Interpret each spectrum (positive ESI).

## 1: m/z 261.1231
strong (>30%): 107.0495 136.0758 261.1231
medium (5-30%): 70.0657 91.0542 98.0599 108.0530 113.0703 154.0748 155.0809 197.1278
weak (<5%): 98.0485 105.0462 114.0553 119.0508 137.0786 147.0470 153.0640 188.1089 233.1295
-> Putatively cyclo(tyrosyl-prolyl) (C14H16N2O3, [M+H]+): O=C1C(Cc2ccc(O)cc2)N=C(O)C2CCCN12. Eluted at 3.0 min.
Assigned peaks: 70.0657 C4H8N+ pyrrolinium (proline/pyrrolidine immonium); 91.0542 C7H7+ benzyl/tropylium; 98.0599 C5H8NO+; 105.0462 C6H5N2+; 107.0495 C7H7O+ hydroxybenzyl; 114.0553 C5H8NO2+; 136.0758 C8H10NO+ tyrosine immonium; 154.0748 C7H10N2O2+•; 188.1089 C12H14NO+; 233.1295 C13H17N2O2+; 261.1231 C14H17N2O3+ (precursor)

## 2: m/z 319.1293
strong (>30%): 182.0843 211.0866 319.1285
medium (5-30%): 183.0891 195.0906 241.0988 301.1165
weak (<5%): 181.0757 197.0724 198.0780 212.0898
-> Ion C16H19N2O5+, likely [M+H]+ of C16H18N2O5; structure open. Eluted at 3.1 min.
Assigned peaks: 182.0843 C12H10N2+•; 197.0724 C12H9N2O+; 198.0780 C9H12NO4+; 241.0988 C14H13N2O2+; 319.1285 C16H19N2O5+ (precursor)
Structure candidates for C16H18N2O5 [M+H]+, most likely first: 1-(1H-benzo[f]benzimidazol-2-yl)pentane-1,2,3,4,5-pentol, OCC(O)C(O)C(O)C(O)c1nc2cc3ccccc3cc2[nH]1: 15%; 1-(1H-perimidin-2-yl)pentane-1,2,3,4,5-pentol, OCC(O)C(O)C(O)C(O)C1=Nc2cccc3cccc(c23)N1: 13%; 1-(9H-pyrido[3,4-b]indol-1-yl)pentane-1,2,3,4,5-pentol, OCC(O)C(O)C(O)C(O)c1nccc2c1[nH]c1ccccc12 (in silico): 12%; OCc1cc2c([nH]c3ccccc32)c(C(O)C(O)C(O)CO)n1: 5%; not listed: 55%

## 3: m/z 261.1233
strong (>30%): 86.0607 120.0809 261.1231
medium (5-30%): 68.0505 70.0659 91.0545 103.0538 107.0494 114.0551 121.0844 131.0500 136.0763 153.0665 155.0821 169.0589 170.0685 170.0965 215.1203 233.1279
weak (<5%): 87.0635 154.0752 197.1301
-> Level 3: C14H16N2O3 | [M+H]+ | cyclo(-L-Phe-D-6-Hyp) or isomer | C1CN2C(=O)C(Cc3ccccc3)NC(=O)C2(O)C1. Eluted at 3.0 min.
Assigned peaks: 68.0505 C4H6N+; 70.0659 C4H8N+; 86.0607 C4H8NO+; 91.0545 C7H7+; 103.0538 C8H7+; 114.0551 C5H8NO2+; 120.0809 C8H10N+; 131.0500 C9H7O+; 153.0665 C7H9N2O2+; 170.0965 C12H12N+; 261.1231 C14H17N2O3+ (precursor)

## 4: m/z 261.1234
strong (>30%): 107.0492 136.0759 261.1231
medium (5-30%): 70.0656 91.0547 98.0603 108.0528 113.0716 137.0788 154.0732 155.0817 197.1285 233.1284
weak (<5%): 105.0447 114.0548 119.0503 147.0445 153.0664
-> cyclo(tyrosyl-prolyl), C14H16N2O3, [M+H]+, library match (level 2). SMILES O=C1C(Cc2ccc(O)cc2)N=C(O)C2CCCN12. Eluted at 3.0 min.
Assigned peaks: 70.0656 C4H8N+ pyrrolinium (proline/pyrrolidine immonium); 91.0547 C7H7+ benzyl/tropylium; 98.0603 C5H8NO+; 105.0447 C6H5N2+; 107.0492 C7H7O+ hydroxybenzyl; 113.0716 C5H9N2O+; 114.0548 C5H8NO2+; 119.0503 C8H7O+; 136.0759 C8H10NO+ tyrosine immonium; 147.0445 C9H7O2+; 153.0664 C7H9N2O2+ (piece *C1N=C(O)C2CCCN2C1=O); 155.0817 C7H11N2O2+ (piece *C1N=C(O)C2CCCN2C1=O); 233.1284 C13H17N2O2+; 261.1231 C14H17N2O3+ (precursor)

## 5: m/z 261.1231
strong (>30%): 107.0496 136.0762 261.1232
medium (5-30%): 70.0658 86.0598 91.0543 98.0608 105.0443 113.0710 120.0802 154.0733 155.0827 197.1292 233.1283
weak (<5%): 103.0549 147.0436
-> Formula C14H16N2O3, ion [M+H]+. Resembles cyclo(tyrosyl-prolyl) (O=C1C(Cc2ccc(O)cc2)N=C(O)C2CCCN12) but not peak for peak; possibly an isomer. Eluted at 3.0 min.
Assigned peaks: 70.0658 C4H8N+; 91.0543 C7H7+; 98.0608 C5H8NO+; 105.0443 C6H5N2+; 107.0496 C7H7O+; 113.0710 C5H9N2O+; 136.0762 C8H10NO+; 155.0827 C7H11N2O2+; 261.1232 C14H17N2O3+ (precursor)

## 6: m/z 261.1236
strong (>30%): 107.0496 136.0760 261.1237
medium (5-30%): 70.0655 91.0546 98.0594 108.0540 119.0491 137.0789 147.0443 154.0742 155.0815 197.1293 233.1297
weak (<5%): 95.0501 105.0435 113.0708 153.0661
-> cyclo(tyrosyl-prolyl), C14H16N2O3, [M+H]+, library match (level 2). SMILES O=C1C(Cc2ccc(O)cc2)N=C(O)C2CCCN12. Eluted at 3.0 min.
Assigned peaks: 70.0655 C4H8N+ pyrrolinium (proline/pyrrolidine immonium); 91.0546 C7H7+ benzyl/tropylium; 95.0501 C6H7O+ (piece *c1ccc(O)cc1); 107.0496 C7H7O+ hydroxybenzyl; 113.0708 C5H9N2O+; 119.0491 C8H7O+; 136.0760 C8H10NO+ tyrosine immonium; 147.0443 C9H7O2+; 153.0661 C7H9N2O2+ (piece *C1N=C(O)C2CCCN2C1=O); 154.0742 C7H10N2O2+•; 155.0815 C7H11N2O2+ (piece *C1N=C(O)C2CCCN2C1=O); 233.1297 C13H17N2O2+; 261.1237 C14H17N2O3+ (precursor)

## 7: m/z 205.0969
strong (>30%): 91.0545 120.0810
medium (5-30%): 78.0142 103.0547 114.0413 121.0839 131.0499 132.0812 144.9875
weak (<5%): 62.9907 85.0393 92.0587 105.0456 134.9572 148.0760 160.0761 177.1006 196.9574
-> Ion C11H13N2O2+, likely [M+H]+ of C11H12N2O2; structure open. Eluted at 3.0 min.
Assigned peaks: 91.0545 C7H7+; 103.0547 C8H7+; 120.0810 C8H10N+; 131.0499 C9H7O+; 132.0812 C9H10N+; 148.0760 C9H10NO+
Structure candidates for C11H12N2O2 [M+H]+, most likely first: O=C1CNC(=O)C(Cc2ccccc2)N1: 30%; 2-(aminomethyl)-4-benzyl-4H-1,3-oxazol-5-one, NCC1=NC(Cc2ccccc2)C(=O)O1: 7%; NC1=NC(Cc2ccccc2)C(=O)OC1 (in silico): 4%; not listed: 59%

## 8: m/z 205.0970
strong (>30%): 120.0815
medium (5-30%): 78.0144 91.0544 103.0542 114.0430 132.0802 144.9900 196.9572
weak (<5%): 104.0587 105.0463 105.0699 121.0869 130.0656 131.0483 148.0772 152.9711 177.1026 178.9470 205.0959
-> Ion C11H13N2O2+, likely [M+H]+ of C11H12N2O2; structure open. Eluted at 3.0 min.
Assigned peaks: 91.0544 C7H7+; 103.0542 C8H7+; 105.0699 C8H9+; 120.0815 C8H10N+; 205.0959 C11H13N2O2+ (precursor)
Structure candidates for C11H12N2O2 [M+H]+, most likely first: O=C1CNC(=O)C(Cc2ccccc2)N1: 30%; 2-(aminomethyl)-4-benzyl-4H-1,3-oxazol-5-one, NCC1=NC(Cc2ccccc2)C(=O)O1: 7%; NC1=NC(Cc2ccccc2)C(=O)OC1 (in silico): 4%; not listed: 59%

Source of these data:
Source: Streptomyces sp. BRA-346
MS platform: ESI-qQTOF Impact II
Preparation in this study: Ethyl acetate extraction of 7-day cultures in A1 medium, resuspended in DMSO; BEH C18 UPLC, Bruker Impact II qTOF, positive mode, data-dependent MS/MS.
Sample metadata: extract: ethyl acetate crude extract; method: positive mode UPLC-MS/MS; treatment: sodium butyrate; dose: 50 uM
Study: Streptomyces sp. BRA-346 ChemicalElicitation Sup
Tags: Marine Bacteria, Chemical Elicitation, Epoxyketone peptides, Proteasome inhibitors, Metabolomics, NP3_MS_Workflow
